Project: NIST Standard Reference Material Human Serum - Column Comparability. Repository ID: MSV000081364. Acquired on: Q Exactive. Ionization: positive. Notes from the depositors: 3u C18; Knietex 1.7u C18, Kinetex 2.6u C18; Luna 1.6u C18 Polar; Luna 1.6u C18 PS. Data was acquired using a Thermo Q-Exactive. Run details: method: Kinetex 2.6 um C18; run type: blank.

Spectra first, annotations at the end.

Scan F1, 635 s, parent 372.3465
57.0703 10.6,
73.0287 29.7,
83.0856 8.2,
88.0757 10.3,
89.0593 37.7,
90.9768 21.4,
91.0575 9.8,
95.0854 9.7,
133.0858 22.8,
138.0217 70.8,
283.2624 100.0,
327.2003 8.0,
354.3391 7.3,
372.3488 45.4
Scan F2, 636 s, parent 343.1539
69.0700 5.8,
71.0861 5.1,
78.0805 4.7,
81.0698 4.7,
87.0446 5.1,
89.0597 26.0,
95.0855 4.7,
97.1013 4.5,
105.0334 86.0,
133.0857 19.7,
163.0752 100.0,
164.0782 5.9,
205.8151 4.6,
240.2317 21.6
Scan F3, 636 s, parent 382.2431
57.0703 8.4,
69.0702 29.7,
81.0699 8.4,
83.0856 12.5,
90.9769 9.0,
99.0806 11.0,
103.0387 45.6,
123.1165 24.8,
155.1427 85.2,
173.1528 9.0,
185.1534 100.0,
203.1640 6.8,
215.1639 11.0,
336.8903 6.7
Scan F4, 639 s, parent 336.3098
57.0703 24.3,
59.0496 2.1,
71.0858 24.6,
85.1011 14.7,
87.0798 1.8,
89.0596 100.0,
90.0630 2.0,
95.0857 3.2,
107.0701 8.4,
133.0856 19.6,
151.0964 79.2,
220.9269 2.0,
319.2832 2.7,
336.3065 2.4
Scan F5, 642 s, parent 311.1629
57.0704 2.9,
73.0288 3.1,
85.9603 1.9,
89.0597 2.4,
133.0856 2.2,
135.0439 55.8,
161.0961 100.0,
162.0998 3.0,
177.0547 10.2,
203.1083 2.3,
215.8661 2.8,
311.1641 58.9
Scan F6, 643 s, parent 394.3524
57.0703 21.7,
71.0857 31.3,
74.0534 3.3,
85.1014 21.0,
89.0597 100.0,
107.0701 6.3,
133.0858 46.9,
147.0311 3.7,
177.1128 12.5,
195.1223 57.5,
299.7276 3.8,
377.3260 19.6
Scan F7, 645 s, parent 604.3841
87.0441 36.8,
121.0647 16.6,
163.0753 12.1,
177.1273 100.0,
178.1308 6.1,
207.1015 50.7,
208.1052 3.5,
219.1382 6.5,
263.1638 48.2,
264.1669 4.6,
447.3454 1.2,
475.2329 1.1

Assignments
F1 (372.3465): The ion is C22H46NO3+. Confidence 0.90.
Assigned peaks: 57.0703 = C4H9+; 73.0287 = C3H5O2+; 83.0856 = C6H11+; 88.0757 = C4H10NO+; 95.0854 = C7H11+; 283.2624 = C18H35O2+; 372.3488 = C22H46NO3+ (precursor)
F2 (343.1539): The ion is C20H23O5+. Class: Benzene and substituted derivatives. Confidence 1.00.
Assigned peaks: 69.0700 = C5H9+; 71.0861 = C5H11+; 81.0698 = C6H9+; 87.0446 = C4H7O2+; 95.0855 = C7H11+; 97.1013 = C7H13+; 105.0334 = C7H5O+; 163.0752 = C10H11O2+
F3 (382.2431): Likely formula C17H32O8 ([M+NH4]+, ion C17H36NO8+). Confidence 0.94.
Assigned peaks: 57.0703 = C4H9+; 69.0702 = C5H9+; 81.0699 = C6H9+; 83.0856 = C6H11+; 99.0806 = C6H11O+; 103.0387 = C4H7O3+; 123.1165 = C9H15+; 155.1427 = C10H19O+; 173.1528 = C10H21O2+; 185.1534 = C11H21O2+; 203.1640 = C11H23O3+; 215.1639 = C12H23O3+
F4 (336.3098): Triethylene Glycol Monododecyl Ether, CCCCCCCCCCCCOCCOCCOCCO or a close isomer (C18H38O4, [M+NH4]+). Class: Organooxygen compounds. Confidence 0.97.
Structure candidates for C18H38O4 [M+NH4]+, most likely first: Triethylene Glycol Monododecyl Ether, CCCCCCCCCCCCOCCOCCOCCO: 0.44; 2-[2-[2-(10-methylundecoxy)ethoxy]ethoxy]ethanol, CC(C)CCCCCCCCCOCCOCCOCCO: 0.03; something else: 0.53
Assigned peaks: 57.0703 = C4H9+; 71.0858 = C5H11+; 85.1011 = C6H13+; 107.0701 = C4H11O3+; 151.0964 = C6H15O4+
F5 (311.1629): Level 2: Avobenzone | C20H22O3 | [M+H]+ | COc1ccc(C(=O)CC(=O)c2ccc(C(C)(C)C)cc2)cc1 Stereochemistry is not determined.
Assigned peaks: 57.0704 = C4H9+; 135.0439 = C8H7O2+ methylenedioxybenzyl or methoxybenzoyl; 161.0961 = C11H13O+; 177.0547 = C10H9O3+; 311.1641 = C20H23O3+ (precursor)
F6 (394.3524): Likely formula C21H44O5 ([M+NH4]+, ion C21H48NO5+). Confidence 0.98.
Structure candidates for C21H44O5 [M+NH4]+, most likely first: 2-[2-[2-(2-tridecoxyethoxy)ethoxy]ethoxy]ethanol, CCCCCCCCCCCCCOCCOCCOCCOCCO: 0.30; 2-[2-[2-[2-(11-methyldodecoxy)ethoxy]ethoxy]ethoxy]ethanol, CC(C)CCCCCCCCCCOCCOCCOCCOCCO: 0.05; something else: 0.65
Assigned peaks: 57.0703 = C4H9+; 71.0857 = C5H11+; 85.1014 = C6H13+; 107.0701 = C4H11O3+; 195.1223 = C8H19O5+; 377.3260 = C21H45O5+
F7 (604.3841): Cc1cc(CCC(=O)OCCOCCOCCOC(=O)CCc2cc(C)c(O)c(C(C)(C)C)c2)cc(C(C)(C)C)c1O or a close isomer (C34H50O8, [M+NH4]+). Class: Benzene and substituted derivatives.
Structure candidates for C34H50O8 [M+NH4]+, most likely first: Cc1cc(CCC(=O)OCCOCCOCCOC(=O)CCc2cc(C)c(O)c(C(C)(C)C)c2)cc(C(C)(C)C)c1O: 0.43; something else: 0.57
Assigned peaks: 87.0441 = C4H7O2+; 121.0647 = C8H9O+; 163.0753 = C10H11O2+; 177.1273 = C12H17O+; 207.1015 = C12H15O3+; 219.1382 = C14H19O2+; 263.1638 = C16H23O3+
